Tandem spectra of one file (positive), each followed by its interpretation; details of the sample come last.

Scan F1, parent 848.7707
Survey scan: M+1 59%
575.505 / 1000 = C37H67O4+
576.507 / 339
551.492 / 318
552.506 / 142
577.511 / 141
848.776 / 78 = precursor
551.533 / 60
109.105 / 60
Ion formula C53H102NO6+; adduct and structure open. Class: Glycerolipids. tR 8.5 min. Collision energy 20.

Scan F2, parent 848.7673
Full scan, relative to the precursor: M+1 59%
575.507 / 1000 = C37H67O4+
576.507 / 366
551.494 / 276
577.522 / 257 = C37H69O4+
549.489 / 208 = C35H65O4+
581.182 / 163
237.224 / 134
313.271 / 134
552.510 / 104
551.519 / 102
109.101 / 97 = C8H13+
239.241 / 94
578.519 / 89 = C36H68NO4+
604.515 / 73
550.490 / 72
578.550 / 71 = C37H72NO3+
549.457 / 69
552.484 / 67
577.494 / 47
171.840 / 45
550.471 / 41
258.296 / 41
137.104 / 40
Ion formula C53H102NO6+; adduct and structure open. Class: Glycerolipids. tR 8.4 min. Collision energy 20.

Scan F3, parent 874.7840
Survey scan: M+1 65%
577.520 / 1000 = C37H69O4+
601.520 / 817 = C39H69O4+
575.505 / 785 = C37H67O4+
578.521 / 373
602.523 / 310
576.505 / 271
603.546 / 114
579.533 / 80 = C37H71O4+
265.261 / 73
263.241 / 69
603.518 / 65
313.272 / 55 = C19H37O3+
239.237 / 55 = C16H31O+
495.212 / 47
[M+NH4]+ of TG 52:3, C55H100O6 (rule-based lipid annotation). Sum composition; the individual chains are not resolved. tR 8.5 min. Collision energy 20.

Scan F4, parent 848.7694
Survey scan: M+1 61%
575.504 / 1000 = C37H67O4+
576.504 / 483
551.501 / 419 = C35H67O4+
552.503 / 144
577.500 / 99
848.761 / 70 = precursor
263.229 / 61
549.476 / 54
574.549 / 53
triacylglycerol; TG 50:2; C53H98O6; [M+NH4]+. tR 8.5 min. Collision energy 20.

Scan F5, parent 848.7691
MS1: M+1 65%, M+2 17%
575.501 / 1000 = C37H67O4+
576.507 / 592
551.503 / 389 = C35H67O4+
552.509 / 154
577.510 / 131
848.778 / 125 = precursor
549.487 / 60 = C35H65O4+
263.235 / 57
553.492 / 57
[M+NH4]+ of TG 50:2, C53H98O6 (rule-based lipid annotation). Sum composition; the individual chains are not resolved. tR 8.5 min. Collision energy 20.

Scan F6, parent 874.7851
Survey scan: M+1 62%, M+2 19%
577.520 / 1000 = C37H69O4+
601.524 / 876 = C39H69O4+
575.497 / 604
578.520 / 395
602.515 / 388 = C38H68NO4+
576.504 / 187
874.794 / 173 = precursor
263.243 / 79
601.701 / 75
603.519 / 57
579.532 / 50 = C37H71O4+
123.112 / 46
109.102 / 40 = C8H13+
Ion formula C55H104NO6+; adduct and structure open. tR 8.6 min. Collision energy 20.

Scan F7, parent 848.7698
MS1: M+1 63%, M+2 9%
575.503 / 1000 = C37H67O4+
576.499 / 532 = C36H66NO4+
551.501 / 344 = C35H67O4+
577.516 / 202 = C37H69O4+
552.502 / 168
578.528 / 78
549.499 / 64
121.106 / 60
263.237 / 57 = C18H31O+
493.158 / 52
Ion formula C53H102NO6+; adduct and structure open. tR 8.4 min. Collision energy 20.

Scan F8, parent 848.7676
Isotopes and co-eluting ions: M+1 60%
575.503 / 1000 = C37H67O4+
576.504 / 528
551.493 / 216
552.516 / 180
577.519 / 123 = C37H69O4+
551.519 / 121
313.273 / 66 = C19H37O3+
239.234 / 66
553.508 / 55
109.101 / 43 = C8H13+
549.485 / 41 = C35H65O4+
Ion formula C53H102NO6+; adduct and structure open. Class: Glycerolipids. tR 8.5 min. Collision energy 20.

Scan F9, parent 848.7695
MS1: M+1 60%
575.503 / 1000 = C37H67O4+
576.506 / 363
551.498 / 276
577.523 / 159 = C37H69O4+
552.512 / 94
123.111 / 63
577.494 / 59
848.769 / 58 = precursor
109.107 / 50
149.133 / 49 = C11H17+
triacylglycerol; TG 50:2; C53H98O6; [M+NH4]+. tR 8.4 min. Collision energy 20.

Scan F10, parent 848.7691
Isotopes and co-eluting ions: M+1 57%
575.503 / 1000 = C37H67O4+
576.512 / 390
551.503 / 375 = C35H67O4+
552.505 / 260
577.506 / 153
578.499 / 84
263.240 / 79
577.530 / 48
[M+NH4]+ of TG 50:2, C53H98O6 (rule-based lipid annotation). tR 8.5 min. Collision energy 20.

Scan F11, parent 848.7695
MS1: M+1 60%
575.505 / 1000 = C37H67O4+
576.507 / 464
551.500 / 412 = C35H67O4+
552.505 / 247
577.529 / 100
848.759 / 77
109.101 / 68 = C8H13+
577.504 / 62
549.478 / 62
123.119 / 52
549.499 / 48
[M+NH4]+ of TG 50:2, C53H98O6 (rule-based lipid annotation). tR 8.4 min. Collision energy 20.

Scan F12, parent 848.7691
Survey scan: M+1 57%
575.503 / 1000 = C37H67O4+
576.504 / 431
551.510 / 417
552.503 / 138 = C34H66NO4+
577.512 / 70
263.237 / 64 = C18H31O+
848.781 / 55
578.529 / 51
Level 3: TG 50:2 | C53H98O6 | [M+NH4]+. Only the total of carbons and double bonds is known. tR 8.5 min. Collision energy 20.

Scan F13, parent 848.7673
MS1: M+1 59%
575.504 / 1000 = C37H67O4+
551.513 / 369
577.518 / 359 = C37H69O4+
576.507 / 347
552.498 / 149 = C34H66NO4+
169.160 / 124 = C11H21O+
578.510 / 85
549.490 / 84 = C35H65O4+
263.242 / 56
150.136 / 51
triacylglycerol; TG 50:2; C53H98O6; [M+NH4]+. tR 8.4 min. Collision energy 20.

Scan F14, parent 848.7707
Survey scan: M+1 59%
575.503 / 1000 = C37H67O4+
576.505 / 505
551.503 / 481 = C35H67O4+
552.505 / 150
577.508 / 141
239.230 / 95
848.767 / 93 = precursor
549.487 / 52 = C35H65O4+
263.238 / 44 = C18H31O+
552.524 / 41
Level 3: TG 50:2 | C53H98O6 | [M+NH4]+. tR 8.5 min. Collision energy 20.

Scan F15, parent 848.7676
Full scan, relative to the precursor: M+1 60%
575.502 / 1000 = C37H67O4+
576.508 / 466
551.507 / 466 = C35H67O4+
552.503 / 149 = C34H66NO4+
553.509 / 139
848.758 / 98
576.465 / 92
577.517 / 78 = C37H69O4+
552.526 / 67
549.485 / 61 = C35H65O4+
263.233 / 46
[M+NH4]+ of TG 50:2, C53H98O6 (rule-based lipid annotation). tR 8.5 min. Collision energy 20.

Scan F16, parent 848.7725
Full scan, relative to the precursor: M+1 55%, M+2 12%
575.505 / 1000 = C37H67O4+
576.507 / 514
551.507 / 266 = C35H67O4+
552.506 / 230
505.040 / 227
549.480 / 176
551.484 / 140
848.777 / 132 = precursor
189.173 / 98
239.236 / 98 = C16H31O+
551.537 / 80 = C36H71O3+
123.121 / 67
577.486 / 66 = C36H65O5+
123.111 / 56
313.277 / 49
577.539 / 46
577.518 / 45 = C37H69O4+
125.131 / 40
Lipid: TG 50:2 (C53H98O6, [M+NH4]+). tR 8.5 min. Collision energy 20.

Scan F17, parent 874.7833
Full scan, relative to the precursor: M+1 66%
601.517 / 1000 = C39H69O4+
577.519 / 845 = C37H69O4+
575.498 / 785
602.523 / 437
578.518 / 351 = C36H68NO4+
874.781 / 349 = precursor
576.511 / 312
603.526 / 180
165.158 / 153
579.516 / 64
133.099 / 57
576.475 / 54
775.581 / 51
135.120 / 49
121.103 / 47
109.105 / 46
265.257 / 46
858.763 / 46
339.294 / 41
589.541 / 40 = C35H73O6+
Ion formula C55H104NO6+; adduct and structure open. tR 8.5 min. Collision energy 20.

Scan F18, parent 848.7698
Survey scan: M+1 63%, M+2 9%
575.500 / 1000 = C37H67O4+
576.503 / 341
551.507 / 205 = C35H67O4+
848.774 / 120 = precursor
576.482 / 119
263.235 / 107 = C18H31O+
577.528 / 86
577.503 / 78
551.468 / 75 = C34H63O5+
552.509 / 70
549.503 / 50
239.239 / 40 = C16H31O+
Ion formula C53H102NO6+; adduct and structure open. tR 8.4 min. Collision energy 20.

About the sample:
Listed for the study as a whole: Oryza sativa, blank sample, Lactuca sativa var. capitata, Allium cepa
MS platform: Waters Xevo G2 Q-Tof
Sample: tissue: bulb; organism: Allium cepa
Study: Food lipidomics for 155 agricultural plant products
